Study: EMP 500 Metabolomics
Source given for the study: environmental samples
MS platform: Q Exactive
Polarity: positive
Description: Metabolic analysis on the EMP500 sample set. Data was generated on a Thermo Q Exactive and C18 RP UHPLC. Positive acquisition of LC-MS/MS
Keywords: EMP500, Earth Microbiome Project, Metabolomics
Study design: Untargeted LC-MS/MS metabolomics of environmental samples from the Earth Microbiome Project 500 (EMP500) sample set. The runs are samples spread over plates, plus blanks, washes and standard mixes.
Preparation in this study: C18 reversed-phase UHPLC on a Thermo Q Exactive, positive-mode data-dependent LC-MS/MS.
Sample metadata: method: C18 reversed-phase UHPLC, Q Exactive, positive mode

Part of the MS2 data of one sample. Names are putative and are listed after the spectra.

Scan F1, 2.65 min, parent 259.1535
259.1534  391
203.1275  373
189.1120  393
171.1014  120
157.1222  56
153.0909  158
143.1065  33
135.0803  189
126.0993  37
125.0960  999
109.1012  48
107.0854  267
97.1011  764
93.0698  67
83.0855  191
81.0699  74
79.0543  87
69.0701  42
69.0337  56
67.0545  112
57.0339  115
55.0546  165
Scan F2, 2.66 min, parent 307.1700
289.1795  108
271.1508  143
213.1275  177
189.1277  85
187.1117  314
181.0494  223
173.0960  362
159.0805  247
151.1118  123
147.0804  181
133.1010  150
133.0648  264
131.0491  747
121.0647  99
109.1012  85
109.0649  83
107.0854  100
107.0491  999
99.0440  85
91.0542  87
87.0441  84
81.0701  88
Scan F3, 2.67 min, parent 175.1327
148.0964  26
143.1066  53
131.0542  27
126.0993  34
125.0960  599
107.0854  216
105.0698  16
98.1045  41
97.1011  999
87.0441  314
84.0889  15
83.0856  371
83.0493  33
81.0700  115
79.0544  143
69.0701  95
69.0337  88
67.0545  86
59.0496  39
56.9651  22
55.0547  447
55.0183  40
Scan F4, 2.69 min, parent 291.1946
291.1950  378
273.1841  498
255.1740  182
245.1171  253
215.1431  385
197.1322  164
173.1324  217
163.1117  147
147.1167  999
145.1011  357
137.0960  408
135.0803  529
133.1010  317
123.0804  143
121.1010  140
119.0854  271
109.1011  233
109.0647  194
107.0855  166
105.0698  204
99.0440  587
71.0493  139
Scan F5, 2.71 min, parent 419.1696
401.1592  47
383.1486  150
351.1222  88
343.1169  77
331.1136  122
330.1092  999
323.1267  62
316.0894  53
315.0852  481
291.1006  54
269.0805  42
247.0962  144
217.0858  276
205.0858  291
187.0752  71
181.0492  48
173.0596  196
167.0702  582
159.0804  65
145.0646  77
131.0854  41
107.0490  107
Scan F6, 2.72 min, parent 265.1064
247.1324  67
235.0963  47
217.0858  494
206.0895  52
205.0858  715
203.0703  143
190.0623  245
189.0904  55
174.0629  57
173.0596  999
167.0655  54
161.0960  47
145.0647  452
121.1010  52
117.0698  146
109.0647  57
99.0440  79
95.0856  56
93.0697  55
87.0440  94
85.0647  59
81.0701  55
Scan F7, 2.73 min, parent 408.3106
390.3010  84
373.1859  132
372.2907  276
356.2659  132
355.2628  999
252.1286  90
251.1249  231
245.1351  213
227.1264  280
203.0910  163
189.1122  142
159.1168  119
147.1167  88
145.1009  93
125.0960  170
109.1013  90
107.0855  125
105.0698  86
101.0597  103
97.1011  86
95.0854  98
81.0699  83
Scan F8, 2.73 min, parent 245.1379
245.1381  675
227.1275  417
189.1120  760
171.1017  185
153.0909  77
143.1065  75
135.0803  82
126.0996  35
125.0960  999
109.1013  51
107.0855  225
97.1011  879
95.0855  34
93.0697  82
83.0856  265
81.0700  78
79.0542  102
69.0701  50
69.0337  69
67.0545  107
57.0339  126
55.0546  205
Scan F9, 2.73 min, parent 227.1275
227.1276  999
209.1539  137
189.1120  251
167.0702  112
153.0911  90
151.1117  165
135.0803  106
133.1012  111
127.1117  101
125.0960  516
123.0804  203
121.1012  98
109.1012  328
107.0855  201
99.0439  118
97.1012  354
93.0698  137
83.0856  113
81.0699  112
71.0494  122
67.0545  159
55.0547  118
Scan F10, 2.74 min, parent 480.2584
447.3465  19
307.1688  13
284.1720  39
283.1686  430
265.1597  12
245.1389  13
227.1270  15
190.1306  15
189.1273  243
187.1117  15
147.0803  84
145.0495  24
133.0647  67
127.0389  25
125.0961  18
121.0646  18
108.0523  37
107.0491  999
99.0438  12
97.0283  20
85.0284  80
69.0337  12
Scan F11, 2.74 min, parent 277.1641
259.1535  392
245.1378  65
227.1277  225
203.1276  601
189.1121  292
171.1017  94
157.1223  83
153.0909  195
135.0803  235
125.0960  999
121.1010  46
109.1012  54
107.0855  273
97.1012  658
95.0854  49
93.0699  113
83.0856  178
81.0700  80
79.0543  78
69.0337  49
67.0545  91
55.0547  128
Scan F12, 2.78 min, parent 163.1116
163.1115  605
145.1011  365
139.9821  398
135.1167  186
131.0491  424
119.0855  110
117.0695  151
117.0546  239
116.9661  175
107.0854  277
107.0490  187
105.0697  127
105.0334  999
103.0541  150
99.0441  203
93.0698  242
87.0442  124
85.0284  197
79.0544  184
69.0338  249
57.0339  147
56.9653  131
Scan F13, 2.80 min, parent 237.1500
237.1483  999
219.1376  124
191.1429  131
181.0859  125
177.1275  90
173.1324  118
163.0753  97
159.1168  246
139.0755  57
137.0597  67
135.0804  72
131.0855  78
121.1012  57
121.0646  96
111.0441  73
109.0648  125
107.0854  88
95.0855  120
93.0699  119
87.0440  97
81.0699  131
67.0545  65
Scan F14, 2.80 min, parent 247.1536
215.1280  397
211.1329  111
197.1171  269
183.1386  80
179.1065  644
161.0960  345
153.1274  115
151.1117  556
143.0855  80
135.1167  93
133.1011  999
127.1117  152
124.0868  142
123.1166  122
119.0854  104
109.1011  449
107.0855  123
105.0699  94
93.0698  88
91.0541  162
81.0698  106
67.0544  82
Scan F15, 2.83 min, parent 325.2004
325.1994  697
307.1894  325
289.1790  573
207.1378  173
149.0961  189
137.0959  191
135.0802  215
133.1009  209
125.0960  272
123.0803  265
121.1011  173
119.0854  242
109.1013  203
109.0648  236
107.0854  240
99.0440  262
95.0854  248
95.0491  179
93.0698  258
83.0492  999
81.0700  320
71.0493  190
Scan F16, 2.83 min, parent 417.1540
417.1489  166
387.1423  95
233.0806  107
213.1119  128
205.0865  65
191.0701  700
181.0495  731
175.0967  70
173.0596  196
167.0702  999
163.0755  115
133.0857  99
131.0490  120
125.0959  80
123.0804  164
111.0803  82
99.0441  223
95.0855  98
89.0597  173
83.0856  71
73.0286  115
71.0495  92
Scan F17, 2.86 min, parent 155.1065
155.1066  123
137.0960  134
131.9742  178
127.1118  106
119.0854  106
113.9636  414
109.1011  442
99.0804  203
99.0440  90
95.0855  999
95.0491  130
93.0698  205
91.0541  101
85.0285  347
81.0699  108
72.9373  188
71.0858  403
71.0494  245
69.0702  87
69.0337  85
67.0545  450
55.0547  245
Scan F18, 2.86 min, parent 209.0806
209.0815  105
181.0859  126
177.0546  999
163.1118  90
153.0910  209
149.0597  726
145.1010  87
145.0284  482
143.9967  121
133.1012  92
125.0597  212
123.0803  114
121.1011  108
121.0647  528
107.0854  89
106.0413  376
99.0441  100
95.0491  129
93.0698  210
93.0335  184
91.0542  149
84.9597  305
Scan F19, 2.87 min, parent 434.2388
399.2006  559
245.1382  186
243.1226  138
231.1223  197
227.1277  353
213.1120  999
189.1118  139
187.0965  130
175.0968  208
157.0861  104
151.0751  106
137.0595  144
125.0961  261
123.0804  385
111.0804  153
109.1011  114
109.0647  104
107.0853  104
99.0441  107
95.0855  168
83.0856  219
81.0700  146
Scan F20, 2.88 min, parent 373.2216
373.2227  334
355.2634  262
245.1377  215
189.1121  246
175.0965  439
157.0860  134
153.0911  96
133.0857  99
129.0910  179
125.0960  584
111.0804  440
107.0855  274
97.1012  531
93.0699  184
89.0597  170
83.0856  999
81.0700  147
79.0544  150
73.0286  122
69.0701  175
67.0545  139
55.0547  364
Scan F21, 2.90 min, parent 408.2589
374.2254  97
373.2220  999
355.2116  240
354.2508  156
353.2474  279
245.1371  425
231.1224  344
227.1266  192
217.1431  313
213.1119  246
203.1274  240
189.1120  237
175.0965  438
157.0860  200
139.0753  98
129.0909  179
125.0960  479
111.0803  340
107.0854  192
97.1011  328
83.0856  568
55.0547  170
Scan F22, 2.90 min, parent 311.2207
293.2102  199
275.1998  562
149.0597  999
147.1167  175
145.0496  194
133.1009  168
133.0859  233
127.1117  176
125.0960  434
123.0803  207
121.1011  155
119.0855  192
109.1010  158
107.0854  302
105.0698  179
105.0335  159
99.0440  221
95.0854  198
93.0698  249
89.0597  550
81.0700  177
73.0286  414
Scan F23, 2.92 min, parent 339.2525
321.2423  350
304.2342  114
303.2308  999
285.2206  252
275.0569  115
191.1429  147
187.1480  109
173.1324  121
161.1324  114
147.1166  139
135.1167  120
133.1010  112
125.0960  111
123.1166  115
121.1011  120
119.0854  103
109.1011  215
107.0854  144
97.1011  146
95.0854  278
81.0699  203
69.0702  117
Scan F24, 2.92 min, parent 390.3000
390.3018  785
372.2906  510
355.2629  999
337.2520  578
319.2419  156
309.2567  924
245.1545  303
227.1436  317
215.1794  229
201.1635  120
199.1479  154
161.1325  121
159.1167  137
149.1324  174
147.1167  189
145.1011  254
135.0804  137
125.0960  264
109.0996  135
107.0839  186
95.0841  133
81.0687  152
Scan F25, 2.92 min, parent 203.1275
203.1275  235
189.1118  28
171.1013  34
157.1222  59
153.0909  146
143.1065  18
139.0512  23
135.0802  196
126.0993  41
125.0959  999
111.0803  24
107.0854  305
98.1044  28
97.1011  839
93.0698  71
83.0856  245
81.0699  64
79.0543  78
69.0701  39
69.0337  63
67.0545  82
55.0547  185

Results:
F1 (259.1535): Ion C13H23O5+, likely [M+H]+ of C13H22O5; structure open. Likely class: Fatty Acyls.
Ranked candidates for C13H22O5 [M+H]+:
  COC(=O)CCCCCCCC(=O)OCC1CO1 (in silico) 0.05
  9-[(3-methyloxiran-2-yl)methoxy]-9-oxononanoic acid, CC1OC1COC(=O)CCCCCCCC(=O)O 0.04
  10-(oxiran-2-ylmethoxy)-10-oxodecanoic acid, O=C(O)CCCCCCCCC(=O)OCC1CO1 0.03
  something else 0.88
Peak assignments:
  55.0546 C4H7+
  57.0339 C3H5O+
  67.0545 C5H7+ loss of C8H16O5
  69.0337 C4H5O+ loss of C9H18O4
  69.0701 C5H9+ loss of C8H14O5
  79.0543 C6H7+ loss of C7H16O5
  81.0699 C6H9+ loss of C7H14O5
  83.0855 C6H11+ loss of C7H12O5
  93.0698 C7H9+ loss of C6H14O5
  97.1011 C7H13+ loss of C6H10O5
  107.0854 C8H11+ loss of C5H12O5
  109.1012 C8H13+ loss of C5H10O5
  125.0960 C8H13O+ loss of C5H10O4
  135.0803 C9H11O+ loss of C4H12O4
  153.0909 C9H13O2+ loss of C4H10O3
  157.1222 C9H17O2+ loss of C4H6O3
  171.1014 C9H15O3+ loss of C4H8O2
  189.1120 C9H17O4+ loss of C4H6O
  203.1275 C10H19O4+ loss of C3H4O
  259.1534 C13H23O5+ (precursor)
F2 (307.1700): Ion formula C21H23O2+; adduct and structure open.
Peak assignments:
  81.0701 C6H9+
  87.0441 C4H7O2+
  91.0542 C7H7+
  99.0440 C5H7O2+
  107.0491 C7H7O+
  107.0854 C8H11+
  109.0649 C7H9O+ loss of C14H14O
  109.1012 C8H13+ loss of C13H10O2
  121.0647 C8H9O+ loss of C13H14O
  131.0491 C9H7O+ loss of C12H16O
  133.0648 C9H9O+ loss of C12H14O
  133.1010 C10H13+ loss of C11H10O2
  147.0804 C10H11O+ loss of C11H12O
  151.1118 C10H15O+ loss of C11H8O
  159.0805 C11H11O+ loss of C10H12O
  173.0960 C12H13O+ loss of C9H10O
  187.1117 C13H15O+ loss of C8H8O
  189.1277 C13H17O+ loss of C8H6O
  213.1275 C15H17O+ loss of C6H6O
F3 (175.1327): Ion C9H19O3+, likely [M+H]+ of C9H18O3; structure open.
Peak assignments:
  55.0183 C3H3O+ loss of C6H16O2
  55.0547 C4H7+ loss of C5H12O3
  67.0545 C5H7+ loss of C4H12O3
  69.0337 C4H5O+ loss of C5H14O2
  69.0701 C5H9+ loss of C4H10O3
  79.0544 C6H7+ loss of C3H12O3
  81.0700 C6H9+ loss of C3H10O3
  83.0856 C6H11+ loss of C3H8O3
  87.0441 C4H7O2+ loss of C5H12O
  97.1011 C7H13+ loss of C2H6O3
  107.0854 C8H11+ loss of CH8O3
  125.0960 C8H13O+ loss of CH6O2
  143.1066 C8H15O2+ loss of CH4O
F4 (291.1946): Ion formula C18H27O3+; adduct and structure open.
Peak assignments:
  71.0493 C4H7O+
  99.0440 C5H7O2+ loss of C13H20O
  105.0698 C8H9+ loss of C10H18O3
  107.0855 C8H11+ loss of C10H16O3
  109.0647 C7H9O+ loss of C11H18O2
  109.1011 C8H13+ loss of C10H14O3
  119.0854 C9H11+ loss of C9H16O3
  121.1010 C9H13+ loss of C9H14O3
  123.0804 C8H11O+ loss of C10H16O2
  133.1010 C10H13+ loss of C8H14O3
  135.0803 C9H11O+ loss of C9H16O2
  137.0960 C9H13O+ loss of C9H14O2
  145.1011 C11H13+ loss of C7H14O3
  147.1167 C11H15+ loss of C7H12O3
  163.1117 C11H15O+ loss of C7H12O2
  173.1324 C13H17+ loss of C5H10O3
  197.1322 C15H17+ loss of C3H10O3
  215.1431 C15H19O+ loss of C3H8O2
  255.1740 C18H23O+ loss of 2 H2O
  273.1841 C18H25O2+ loss of H2O
  291.1950 C18H27O3+ (precursor)
F5 (419.1696): Level 3: C22H26O8 | [M+H]+ | syringaresinol or isomer | COc1cc(C2OCC3C(c4cc(OC)c(O)c(OC)c4)OCC23)cc(OC)c1O.
Peak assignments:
  107.0490 C7H7O+
  145.0646 C10H9O+
  167.0702 C9H11O3+
  173.0596 C11H9O2+
  181.0492 C9H9O4+
  187.0752 C12H11O2+
  205.0858 C12H13O3+
  217.0858 C13H13O3+
  247.0962 C14H15O4+ loss of C8H12O4
  291.1006 C19H15O3+ loss of C3H12O5
  315.0852 C17H15O6+ loss of C5H12O2
  330.1092 C18H18O6+•
  343.1169 C19H19O6+ loss of C3H8O2
  351.1222 C21H19O5+ loss of CH8O3
F6 (265.1064): Ion formula C14H17O5+; adduct and structure open.
Peak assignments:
  81.0701 C6H9+ loss of C8H8O5
  85.0647 C5H9O+ loss of C9H8O4
  87.0440 C4H7O2+ loss of C10H10O3
  93.0697 C7H9+ loss of C7H8O5
  95.0856 C7H11+ loss of C7H6O5
  99.0440 C5H7O2+ loss of C9H10O3
  109.0647 C7H9O+ loss of C7H8O4
  117.0698 C9H9+ loss of C5H8O5
  121.1010 C9H13+ loss of C5H4O5
  145.0647 C10H9O+ loss of C4H8O4
  161.0960 C11H13O+ loss of C3H4O4
  173.0596 C11H9O2+ loss of C3H8O3
  189.0904 C12H13O2+ loss of C2H4O3
  190.0623 C11H10O3+•
  203.0703 C12H11O3+ loss of C2H6O2
  205.0858 C12H13O3+ loss of C2H4O2
  217.0858 C13H13O3+ loss of CH4O2
  235.0963 C13H15O4+ loss of CH2O
F7 (408.3106): Ion formula C24H42NO4+; adduct and structure open.
Peak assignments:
  81.0699 C6H9+
  95.0854 C7H11+
  97.1011 C7H13+
  101.0597 C5H9O2+
  105.0698 C8H9+
  107.0855 C8H11+
  109.1013 C8H13+
  125.0960 C8H13O+
  145.1009 C11H13+
  147.1167 C11H15+
  159.1168 C12H15+
  189.1122 C9H17O4+
  227.1264 C12H19O4+ loss of C12H23N
  355.2628 C24H35O2+ loss of 2 H2O + NH3
  372.2907 C24H38NO2+ loss of 2 H2O
  390.3010 C24H40NO3+ loss of H2O
F8 (245.1379): Ion formula C12H21O5+; adduct and structure open.
Peak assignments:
  55.0546 C4H7+ loss of C8H14O5
  57.0339 C3H5O+ loss of C9H16O4
  67.0545 C5H7+ loss of C7H14O5
  69.0337 C4H5O+ loss of C8H16O4
  69.0701 C5H9+ loss of C7H12O5
  79.0542 C6H7+ loss of C6H14O5
  81.0700 C6H9+ loss of C6H12O5
  83.0856 C6H11+ loss of C6H10O5
  93.0697 C7H9+ loss of C5H12O5
  97.1011 C7H13+ loss of C5H8O5
  107.0855 C8H11+ loss of C4H10O5
  109.1013 C8H13+ loss of C4H8O5
  125.0960 C8H13O+ loss of C4H8O4
  135.0803 C9H11O+ loss of C3H10O4
  143.1065 C8H15O2+ loss of C4H6O3
  153.0909 C9H13O2+ loss of C3H8O3
  171.1017 C9H15O3+ loss of C3H6O2
  189.1120 C9H17O4+ loss of C3H4O
  227.1275 C12H19O4+ loss of H2O
  245.1381 C12H21O5+ (precursor)
F9 (227.1275): Ion formula C12H19O4+; adduct and structure open. May be an in-source fragment of F7.
Peak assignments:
  55.0547 C4H7+ loss of C8H12O4
  67.0545 C5H7+ loss of C7H12O4
  71.0494 C4H7O+ loss of C8H12O3
  81.0699 C6H9+ loss of C6H10O4
  83.0856 C6H11+ loss of C6H8O4
  93.0698 C7H9+ loss of C5H10O4
  97.1012 C7H13+ loss of C5H6O4
  99.0439 C5H7O2+ loss of C7H12O2
  107.0855 C8H11+ loss of C4H8O4
  109.1012 C8H13+ loss of C4H6O4
  121.1012 C9H13+ loss of C3H6O4
  123.0804 C8H11O+ loss of C4H8O3
  125.0960 C8H13O+ loss of C4H6O3
  127.1117 C8H15O+ loss of C4H4O3
  133.1012 C10H13+ loss of C2H6O4
  135.0803 C9H11O+ loss of C3H8O3
  151.1117 C10H15O+ loss of C2H4O3
  153.0911 C9H13O2+ loss of C3H6O2
  167.0702 C9H11O3+ loss of C3H8O
  189.1120 C9H17O4+ loss of C3H2
  227.1276 C12H19O4+ (precursor)
F10 (480.2584): C25H34O8, seen as [M+NH4]+. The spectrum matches 2-[1,7-bis(4-hydroxyphenyl)heptan-3-yloxy]-6-(hydroxymethyl)oxane-3,4,5-triol, OCC1OC(OC(CCCCc2ccc(O)cc2)CCc2ccc(O)cc2)C(O)C(O)C1O (MSI level 2). Stereochemistry is not determined.
Peak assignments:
  69.0337 C4H5O+
  85.0284 C4H5O2+
  97.0283 C5H5O2+
  107.0491 C7H7O+
  121.0646 C8H9O+
  127.0389 C6H7O3+
  133.0647 C9H9O+
  145.0495 C6H9O4+
  147.0803 C10H11O+
  187.1117 C13H15O+
  189.1273 C13H17O+
  283.1686 C19H23O2+ loss of C6H15NO6
F11 (277.1641): Ion C13H25O6+, likely [M+H]+ of C13H24O6; structure open.
Ranked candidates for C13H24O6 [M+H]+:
  9-O-(2,3-dihydroxypropyl) 1-O-methyl nonanedioate, COC(=O)CCCCCCCC(=O)OCC(O)CO (in silico) 0.14
  something else 0.86
Peak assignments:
  55.0547 C4H7+
  67.0545 C5H7+
  69.0337 C4H5O+
  79.0543 C6H7+ loss of C7H18O6
  81.0700 C6H9+ loss of C7H16O6
  83.0856 C6H11+ loss of C7H14O6
  93.0699 C7H9+ loss of C6H16O6
  95.0854 C7H11+ loss of C6H14O6
  97.1012 C7H13+ loss of C6H12O6
  107.0855 C8H11+ loss of C5H14O6
  109.1012 C8H13+ loss of C5H12O6
  121.1010 C9H13+ loss of C4H12O6
  125.0960 C8H13O+ loss of C5H12O5
  135.0803 C9H11O+ loss of C4H14O5
  157.1223 C9H17O2+ loss of C4H8O4
  171.1017 C9H15O3+ loss of C4H10O3
  189.1121 C9H17O4+ loss of C4H8O2
  203.1276 C10H19O4+ loss of C3H6O2
  227.1277 C12H19O4+ loss of CH6O2
  245.1378 C12H21O5+ loss of CH4O
  259.1535 C13H23O5+ loss of H2O
F12 (163.1116): Ion formula C11H15O+; adduct and structure open.
Peak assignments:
  57.0339 C3H5O+ loss of C8H10
  69.0338 C4H5O+ loss of C7H10
  79.0544 C6H7+ loss of C5H8O
  93.0698 C7H9+ loss of C4H6O
  103.0541 C8H7+ loss of C3H8O
  105.0334 C7H5O+ loss of C4H10
  105.0697 C8H9+ loss of C3H6O
  107.0490 C7H7O+ loss of C4H8
  107.0854 C8H11+ loss of C3H4O
  117.0695 C9H9+ loss of C2H6O
  119.0855 C9H11+ loss of C2H4O
  135.1167 C10H15+ loss of CO
  145.1011 C11H13+ loss of H2O
  163.1115 C11H15O+ (precursor)
F13 (237.1500): Ion formula C14H21O3+; adduct and structure open.
Peak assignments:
  67.0545 C5H7+ loss of C9H14O3
  81.0699 C6H9+ loss of C8H12O3
  87.0440 C4H7O2+ loss of C10H14O
  93.0699 C7H9+ loss of C7H12O3
  95.0855 C7H11+ loss of C7H10O3
  107.0854 C8H11+ loss of C6H10O3
  109.0648 C7H9O+ loss of C7H12O2
  111.0441 C6H7O2+ loss of C8H14O
  121.0646 C8H9O+ loss of C6H12O2
  121.1012 C9H13+ loss of C5H8O3
  131.0855 C10H11+ loss of C4H10O3
  135.0804 C9H11O+ loss of C5H10O2
  137.0597 C8H9O2+ loss of C6H12O
  139.0755 C8H11O2+ loss of C6H10O
  159.1168 C12H15+ loss of C2H6O3
  163.0753 C10H11O2+ loss of C4H10O
  173.1324 C13H17+ loss of CH2O2 + H2O
  177.1275 C12H17O+ loss of C2H4O2
  181.0859 C10H13O3+ loss of C4H8
  191.1429 C13H19O+ loss of CH2O2
  219.1376 C14H19O2+ loss of H2O
  237.1483 C14H21O3+ (precursor)
F14 (247.1536): Ion C12H23O5+, likely [M+H]+ of C12H22O5; structure open.
Ranked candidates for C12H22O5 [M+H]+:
  COC(=O)CC(O)CCCCCCCC(=O)O (in silico) 0.06
  3-hydroxydodecanedioic acid, O=C(O)CCCCCCCCC(O)CC(=O)O 0.05
  something else 0.89
Peak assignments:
  67.0544 C5H7+ loss of C7H16O5
  81.0698 C6H9+ loss of C6H14O5
  91.0541 C7H7+ loss of C5H16O5
  93.0698 C7H9+ loss of C5H14O5
  105.0699 C8H9+ loss of C4H14O5
  107.0855 C8H11+ loss of C4H12O5
  109.1011 C8H13+ loss of C4H10O5
  119.0854 C9H11+ loss of C3H12O5
  123.1166 C9H15+ loss of C3H8O5
  127.1117 C8H15O+ loss of C4H8O4
  133.1011 C10H13+ loss of C2H10O5
  135.1167 C10H15+ loss of C2H8O5
  143.0855 C11H11+ loss of CH12O5
  151.1117 C10H15O+ loss of C2H8O4
  153.1274 C10H17O+ loss of C2H6O4
  161.0960 C11H13O+ loss of CH10O4
  179.1065 C11H15O2+ loss of CH8O3
  183.1386 C11H19O2+ loss of CH2O2 + H2O
  197.1171 C11H17O3+ loss of CH6O2
  211.1329 C12H19O3+ loss of 2 H2O
  215.1280 C11H19O4+ loss of CH4O
F15 (325.2004): Ion formula C18H29O5+; adduct and structure open.
Peak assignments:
  71.0493 C4H7O+
  81.0700 C6H9+
  83.0492 C5H7O+
  93.0698 C7H9+
  95.0491 C6H7O+
  95.0854 C7H11+
  99.0440 C5H7O2+
  107.0854 C8H11+
  109.0648 C7H9O+
  109.1013 C8H13+
  119.0854 C9H11+
  121.1011 C9H13+
  123.0803 C8H11O+
  125.0960 C8H13O+
  133.1009 C10H13+ loss of C8H16O5
  135.0802 C9H11O+ loss of C9H18O4
  137.0959 C9H13O+ loss of C9H16O4
  149.0961 C10H13O+ loss of C8H16O4
  207.1378 C13H19O2+ loss of C5H10O3
  289.1790 C18H25O3+ loss of 2 H2O
  307.1894 C18H27O4+ loss of H2O
  325.1994 C18H29O5+ (precursor)
F16 (417.1540): Ion formula C22H25O8+; adduct and structure open. Likely class: Furanoid lignans.
Peak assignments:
  71.0495 C4H7O+
  73.0286 C3H5O2+
  83.0856 C6H11+
  89.0597 C4H9O2+
  95.0855 C7H11+
  99.0441 C5H7O2+
  111.0803 C7H11O+
  123.0804 C8H11O+
  125.0959 C8H13O+
  131.0490 C9H7O+
  133.0857 C6H13O3+
  163.0755 C10H11O2+
  167.0702 C9H11O3+
  173.0596 C11H9O2+
  175.0967 C8H15O4+
  181.0495 C9H9O4+
  191.0701 C11H11O3+
  205.0865 C12H13O3+
  213.1119 C11H17O4+
  233.0806 C13H13O4+ loss of C9H12O4
  387.1423 C21H23O7+ loss of CH2O
F17 (155.1065): Ion formula C9H15O2+; adduct and structure open.
Peak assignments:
  55.0547 C4H7+ loss of C5H8O2
  67.0545 C5H7+ loss of C4H8O2
  69.0337 C4H5O+ loss of C5H10O
  69.0702 C5H9+ loss of C4H6O2
  71.0494 C4H7O+ loss of C5H8O
  71.0858 C5H11+ loss of C4H4O2
  81.0699 C6H9+ loss of C3H6O2
  85.0285 C4H5O2+ loss of C5H10
  91.0541 C7H7+ loss of C2H8O2
  93.0698 C7H9+ loss of C2H6O2
  95.0491 C6H7O+ loss of C3H8O
  95.0855 C7H11+ loss of C2H4O2
  99.0440 C5H7O2+ loss of C4H8
  99.0804 C6H11O+ loss of C3H4O
  109.1011 C8H13+ loss of CH2O2
  119.0854 C9H11+ loss of 2 H2O
  127.1118 C8H15O+ loss of CO
  137.0960 C9H13O+ loss of H2O
  155.1066 C9H15O2+ (precursor)
F18 (209.0806): Ion formula C11H13O4+; adduct and structure open.
Ranked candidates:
  Genipin, COC(=O)C1=COC(O)C2C(CO)=CCC12 as [M+H-H2O]+ 0.17
  dimethyl bicyclo[2.2.1]hepta-2,5-diene-2,3-dicarboxylate, COC(=O)C1=C(C(=O)OC)C2C=CC1C2 as [M+H]+ 0.06
  COC(=O)C1=COC(O)C2C(OC)=CCC12 as [M+H-H2O]+ 0.05
  methyl 2-hydroxy-2-(4-hydroxy-3-methoxyphenyl)propanoate, COC(=O)C(C)(O)c1ccc(O)c(OC)c1 as [M+H-H2O]+ 0.04
  COC(=O)C1=CCC2C(C(=O)OC)=CC12 as [M+H]+ 0.04
  something else 0.64
Peak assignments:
  91.0542 C7H7+ loss of C4H6O4
  93.0335 C6H5O+ loss of C5H8O3
  93.0698 C7H9+ loss of C4H4O4
  95.0491 C6H7O+ loss of C5H6O3
  99.0441 C5H7O2+ loss of C6H6O2
  106.0413 C7H6O+•
  107.0854 C8H11+ loss of C3H2O4
  121.0647 C8H9O+ loss of C3H4O3
  121.1011 C9H13+ loss of C2O4
  123.0803 C8H11O+ loss of C3H2O3
  125.0597 C7H9O2+ loss of C4H4O2
  145.0284 C9H5O2+ loss of C2H8O2
  149.0597 C9H9O2+ loss of C2H4O2
  153.0910 C9H13O2+ loss of C2O2
  177.0546 C10H9O3+ loss of CH4O
  181.0859 C10H13O3+ loss of CO
  209.0815 C11H13O4+ (precursor)
F19 (434.2388): Ion C20H36NO9+, likely [M+NH4]+ of C20H32O9; structure open.
Peak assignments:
  81.0700 C6H9+
  83.0856 C6H11+
  95.0855 C7H11+
  99.0441 C5H7O2+
  107.0853 C8H11+
  109.0647 C7H9O+
  109.1011 C8H13+
  111.0804 C7H11O+
  123.0804 C8H11O+
  125.0961 C8H13O+
  137.0595 C8H9O2+
  151.0751 C9H11O2+
  157.0861 C8H13O3+
  175.0968 C8H15O4+
  187.0965 C9H15O4+
  189.1118 C9H17O4+
  213.1120 C11H17O4+
  227.1277 C12H19O4+
  231.1223 C11H19O5+
  243.1226 C12H19O5+ loss of C8H17NO4
  245.1382 C12H21O5+ loss of C8H15NO4
  399.2006 C20H31O8+ loss of H2O + NH3
F20 (373.2216): Best ion formula, uncertain: C19H33O7+.
Peak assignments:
  55.0547 C4H7+
  67.0545 C5H7+
  69.0701 C5H9+
  73.0286 C3H5O2+
  79.0544 C6H7+
  81.0700 C6H9+
  83.0856 C6H11+
  89.0597 C4H9O2+
  93.0699 C7H9+
  97.1012 C7H13+
  107.0855 C8H11+
  111.0804 C7H11O+
  125.0960 C8H13O+
  129.0910 C7H13O2+
  133.0857 C6H13O3+
  153.0911 C9H13O2+
  157.0860 C8H13O3+
  175.0965 C8H15O4+ loss of C11H18O3
  189.1121 C9H17O4+ loss of C10H16O3
  245.1377 C12H21O5+ loss of C7H12O2
  373.2227 C19H33O7+ (precursor)
F21 (408.2589): Ion C19H38NO8+, likely [M+NH4]+ of C19H34O8; structure open.
Peak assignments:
  55.0547 C4H7+
  83.0856 C6H11+
  97.1011 C7H13+
  107.0854 C8H11+
  111.0803 C7H11O+
  125.0960 C8H13O+
  129.0909 C7H13O2+
  139.0753 C8H11O2+
  157.0860 C8H13O3+
  175.0965 C8H15O4+
  189.1120 C9H17O4+
  203.1274 C10H19O4+
  213.1119 C11H17O4+ loss of C8H21NO4
  217.1431 C11H21O4+ loss of C8H17NO4
  231.1224 C11H19O5+ loss of C8H19NO3
  245.1371 C12H21O5+ loss of C7H17NO3
  355.2116 C19H31O6+ loss of 2 H2O + NH3
  373.2220 C19H33O7+ loss of H2O + NH3
F22 (311.2207): Ion formula C18H31O4+; adduct and structure open.
Peak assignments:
  73.0286 C3H5O2+
  81.0700 C6H9+
  93.0698 C7H9+
  95.0854 C7H11+
  99.0440 C5H7O2+
  105.0335 C7H5O+
  105.0698 C8H9+
  107.0854 C8H11+
  109.1010 C8H13+
  119.0855 C9H11+ loss of C9H20O4
  121.1011 C9H13+ loss of C9H18O4
  123.0803 C8H11O+ loss of C10H20O3
  125.0960 C8H13O+ loss of C10H18O3
  127.1117 C8H15O+ loss of C10H16O3
  133.1009 C10H13+ loss of C8H18O4
  145.0496 C6H9O4+ loss of C12H22
  147.1167 C11H15+ loss of C7H16O4
  149.0597 C9H9O2+ loss of C9H22O2
  275.1998 C18H27O2+ loss of 2 H2O
  293.2102 C18H29O3+ loss of H2O
F23 (339.2525): Ion formula C20H35O4+; adduct and structure open.
Peak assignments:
  69.0702 C5H9+
  81.0699 C6H9+
  95.0854 C7H11+
  97.1011 C7H13+
  107.0854 C8H11+
  109.1011 C8H13+
  119.0854 C9H11+
  121.1011 C9H13+
  123.1166 C9H15+
  125.0960 C8H13O+
  133.1010 C10H13+
  135.1167 C10H15+
  147.1166 C11H15+ loss of C9H20O4
  161.1324 C12H17+ loss of C8H18O4
  173.1324 C13H17+ loss of C7H18O4
  191.1429 C13H19O+ loss of C7H16O3
  285.2206 C20H29O+ loss of 3 H2O
  303.2308 C20H31O2+ loss of 2 H2O
  321.2423 C20H33O3+ loss of H2O
F24 (390.3000): Ion formula C24H40NO3+; adduct and structure open.
Peak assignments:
  125.0960 C8H13O+
  135.0804 C9H11O+
  145.1011 C11H13+
  147.1167 C11H15+
  149.1324 C11H17+
  159.1167 C12H15+
  161.1325 C12H17+
  199.1479 C15H19+ loss of C9H21NO3
  201.1635 C15H21+ loss of C9H19NO3
  215.1794 C16H23+ loss of C8H17NO3
  245.1545 C16H21O2+ loss of C8H19NO
  309.2567 C23H33+ loss of CH7NO3
  319.2419 C24H31+ loss of H9NO3
  337.2520 C24H33O+ loss of 2 H2O + NH3
  355.2629 C24H35O2+ loss of H2O + NH3
  372.2906 C24H38NO2+ loss of H2O
  390.3018 C24H40NO3+ (precursor)
F25 (203.1275): Ion formula C10H19O4+; adduct and structure open.
Peak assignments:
  55.0547 C4H7+ loss of C6H12O4
  67.0545 C5H7+ loss of C5H12O4
  69.0337 C4H5O+ loss of C6H14O3
  79.0543 C6H7+ loss of C4H12O4
  81.0699 C6H9+ loss of C4H10O4
  83.0856 C6H11+ loss of C4H8O4
  93.0698 C7H9+ loss of C3H10O4
  97.1011 C7H13+ loss of C3H6O4
  107.0854 C8H11+ loss of C2H8O4
  125.0959 C8H13O+ loss of C2H6O3
  135.0802 C9H11O+ loss of CH8O3
  153.0909 C9H13O2+ loss of CH6O2
  157.1222 C9H17O2+ loss of CH2O2
  203.1275 C10H19O4+ (precursor)
